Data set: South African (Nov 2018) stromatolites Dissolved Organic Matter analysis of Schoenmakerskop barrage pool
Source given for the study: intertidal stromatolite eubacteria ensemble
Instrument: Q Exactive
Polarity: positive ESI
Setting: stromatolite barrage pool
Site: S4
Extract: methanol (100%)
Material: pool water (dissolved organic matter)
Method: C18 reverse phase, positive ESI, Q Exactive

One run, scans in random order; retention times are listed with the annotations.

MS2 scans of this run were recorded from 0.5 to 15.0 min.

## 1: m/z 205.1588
205.1587[100] (precursor) / 187.1481[10] (C14H19+ loss of H2O) / 187.1123[2] / 163.1118[3] (C11H15O+ loss of C3H6) / 159.1167[3] (C12H15+ loss of C2H6O) / 149.0963[4] (C10H13O+ loss of C4H8) / 147.1167[8] (C11H15+ loss of C3H6O) / 145.1012[9] (C11H13+ loss of C3H8O) / 135.1169[2] (C10H15+ loss of C4H6O) / 135.0804[10] / 131.0854[4] (C10H11+ loss of C4H10O) / 123.0804[3] / 121.1012[5] / 119.0855[4] (C9H11+ loss of C5H10O) / 111.0804[5] (C7H11O+ loss of C7H10) / 107.0855[5] (C8H11+ loss of C6H10O) / 105.0698[3] (C8H9+) / 95.0855[6] (C7H11+)
Composition C14H21O+; not identified further. Retention 9.73 min.

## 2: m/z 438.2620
403.2049[8] / 297.2425[100] (C18H33O3+) / 171.1170[6] (C13H15+) / 149.1324[7] (C11H17+) / 147.1168[6] (C11H15+) / 145.1011[7] (C11H13+) / 135.1167[11] (C10H15+) / 133.1011[10] / 121.1011[17] / 119.0855[11] (C9H11+) / 109.1012[11] (C8H13+) / 107.0856[10] (C8H11+) / 97.1011[6] (C7H13+) / 97.0648[7] (C6H9O+) / 95.0855[13] (C7H11+) / 93.0699[9] (C7H9+) / 83.0857[7] (C6H11+) / 81.0700[11] (C6H9+)
[M+H]+ of LPE 15:1, C20H40NO7P (rule-based lipid annotation). Double-bond position and branching are not determined. Retention 9.54 min.

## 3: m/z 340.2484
340.2490[15] (precursor) / 294.2427[14] (C18H32NO2+ loss of CH2O2) / 136.0618[9] / 133.1012[2] / 119.0855[2] / 116.0706[100] (C5H10NO2+) / 109.1013[3] / 107.0855[2] / 95.0855[3] / 85.0649[3] / 81.0701[3]
Likely formula C19H33NO4 ([M+H]+, ion C19H34NO4+). Class: Carboxylic acids and derivatives. Retention 9.51 min.

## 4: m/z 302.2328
284.2080[10] / 284.1692[8] / 267.1965[6] / 256.2138[11] / 253.1796[6] (C15H25O3+ loss of CH7NO) / 133.1012[6] / 131.0703[26] (C6H11O3+) / 120.0655[100] (C4H10NO3+) / 119.0854[6] (C9H11+) / 113.0597[29] (C6H9O2+) / 109.1013[12] (C8H13+) / 107.0854[7] (C8H11+) / 105.0699[6] (C8H9+) / 102.0549[36] (C4H8NO2+) / 95.0854[27] (C7H11+) / 95.0490[10] (C6H7O+) / 85.0649[21] (C5H9O+) / 81.0700[20] (C6H9+)
Composition C16H32NO4+; not identified further. Retention 9.83 min.

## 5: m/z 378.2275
378.2289[6] (precursor) / 360.2199[2] / 332.2221[24] (C20H30NO3+ loss of CH2O2) / 314.2117[3] (C20H28NO2+ loss of CH2O2 + H2O) / 177.1274[3] (C12H17O+) / 167.1431[3] (C11H19O+) / 166.0863[31] (C9H12NO2+) / 149.1325[8] (C11H17+) / 146.0600[5] (C9H8NO+) / 120.0808[100] (C8H10N+) / 109.1012[2] (C8H13+) / 107.0855[3] (C8H11+) / 95.0855[6] (C7H11+) / 93.0699[4] (C7H9+) / 83.0856[2] (C6H11+) / 81.0700[5] (C6H9+)
Level 3: related to the [M+H]+ ion of 3-hydroxyundecanoyl phenylalanine, CCCCCCCCC(O)CC(=O)NC(Cc1ccccc1)C(=O)O, with +CO (+27.9949 Da). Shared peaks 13, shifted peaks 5. Ion C21H32NO5+, neutral C21H31NO5. The formula is firmer than the structure. Retention 9.75 min.

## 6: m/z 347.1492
329.1384[17] (C19H21O5+ loss of H2O) / 257.1537[4] / 233.1173[62] (C14H17O3+) / 232.1094[9] / 205.1223[74] (C13H17O2+) / 187.1116[7] (C13H15O+) / 187.0756[4] / 177.1274[9] (C12H17O+) / 159.1169[6] (C12H15+) / 149.0598[6] (C9H9O2+) / 135.1167[6] (C10H15+) / 135.0440[48] (C8H7O2+) / 119.0855[4] / 109.1012[4] / 107.0855[5] (C8H11+) / 107.0491[9] (C7H7O+) / 97.0284[100] (C5H5O2+) / 83.0493[7] (C5H7O+)
Composition C19H23O6+; not identified further. Retention 9.86 min.

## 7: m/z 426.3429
426.3375[28] (precursor) / 409.3161[24] (C21H45O7+ loss of NH3) / 283.1753[19] (C12H27O7+) / 251.1800[11] / 215.1993[8] / 177.1120[18] (C8H17O4+) / 171.1381[18] (C10H19O2+) / 147.1167[7] (C11H15+) / 133.1006[8] / 133.0859[51] / 119.0856[9] (C9H11+) / 109.1013[8] (C8H13+) / 107.0855[10] (C8H11+) / 95.0855[11] (C7H11+) / 93.0698[8] (C7H9+) / 89.0598[100] (C4H9O2+) / 85.1013[20] (C6H13+) / 81.0700[10] (C6H9+)
Likely formula C21H44O7 ([M+NH4]+, ion C21H48NO7+). Retention 10.04 min.
Candidates for C21H44O7 [M+NH4]+, with the chance of each: 0.49 CCCCCCCCCOCCOCCOCCOCCOCCOCCO | 0.51 something else

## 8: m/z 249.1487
249.1486[58] (precursor) / 231.1381[57] (C15H19O2+ loss of H2O) / 213.1273[5] (C15H17O+ loss of 2 H2O) / 203.1431[5] (C14H19O+ loss of CH2O2) / 193.0858[5] (C11H13O3+ loss of C4H8) / 189.1273[6] / 179.0702[22] (C10H11O3+ loss of C5H10) / 175.1117[18] (C12H15O+ loss of C3H6O2) / 175.0757[5] (C11H11O2+ loss of C4H10O) / 149.0597[22] (C9H9O2+) / 135.0804[27] / 121.1011[12] / 119.0854[5] (C9H11+) / 113.0233[5] / 107.0491[6] (C7H7O+) / 95.0855[5] (C7H11+) / 85.0649[100] (C5H9O+) / 81.0700[5] (C6H9+)
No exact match. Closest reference: 9a-hydroxy-3,4a,5-trimethyl-5,6,7,8,8a,9-hexahydro-4H-benzo[f][1]benzofuran-2-one, CC1=C2CC3(C)C(C)CCCC3CC2(O)OC1=O ([M+H-H2O]+ 233.1536), shifted by +15.9949 (+O). 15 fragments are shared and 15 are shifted. Ion formula C15H21O3+. The link is tentative. Retention 9.78 min.

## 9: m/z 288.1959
288.1952[15] (precursor) / 270.2794[4] / 253.1794[2] / 232.1693[9] (C15H22NO+ loss of C3H4O) / 218.1540[61] (C14H20NO+ loss of C4H6O) / 200.1432[100] (C14H18N+ loss of C4H8O2) / 179.1429[4] / 172.1119[17] (C12H14N+) / 164.1069[10] (C10H14NO+) / 162.1272[9] (C11H16N+) / 146.0963[16] (C10H12N+) / 144.0807[3] / 125.0961[37] (C8H13O+) / 107.0857[3] / 106.0876[2] / 106.0665[3] / 95.0869[3] / 94.0665[4]
Composition C18H26NO2+; not identified further. Retention 9.76 min.

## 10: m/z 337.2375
337.2371[51] (precursor) / 319.2268[71] (C20H31O3+ loss of H2O) / 301.2154[100] (C20H29O2+ loss of 2 H2O) / 206.1665[40] / 205.1590[29] (C14H21O+) / 159.1168[34] (C12H15+) / 137.0959[29] (C9H13O+) / 135.0803[42] / 133.1011[55] / 123.1167[31] (C9H15+) / 123.0804[36] / 121.1012[41] / 119.0854[38] (C9H11+) / 109.1011[50] (C8H13+) / 107.0855[47] (C8H11+) / 95.0855[52] (C7H11+) / 93.0699[36] (C7H9+) / 81.0701[36] (C6H9+)
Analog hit: FA 18:2;O3 | [M+H-2H2O]+ | delta +44.0262 | +C2H4O. (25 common, 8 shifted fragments) That gives C20H33O4+. The formula is firmer than the structure. Retention 9.07 min.

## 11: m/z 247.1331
247.1329[20] (precursor) / 229.1223[10] (C15H17O2+ loss of H2O) / 219.1380[100] (C14H19O2+ loss of CO) / 201.1272[12] (C14H17O+ loss of CH2O2) / 191.1429[6] (C13H19O+ loss of C2O2) / 173.1325[6] (C13H17+ loss of C2H2O3) / 159.1168[7] (C12H15+ loss of C3H4O3) / 145.1012[4] (C11H13+) / 137.0961[71] (C9H13O+) / 123.0804[20] / 123.0441[7] (C7H7O2+) / 119.0855[5] (C9H11+) / 109.1012[6] (C8H13+) / 109.0648[5] (C7H9O+) / 97.0648[5] (C6H9O+) / 95.0855[6] (C7H11+) / 95.0490[7] (C6H7O+) / 81.0700[4] (C6H9+)
Composition C15H19O3+; not identified further. Retention 9.16 min.
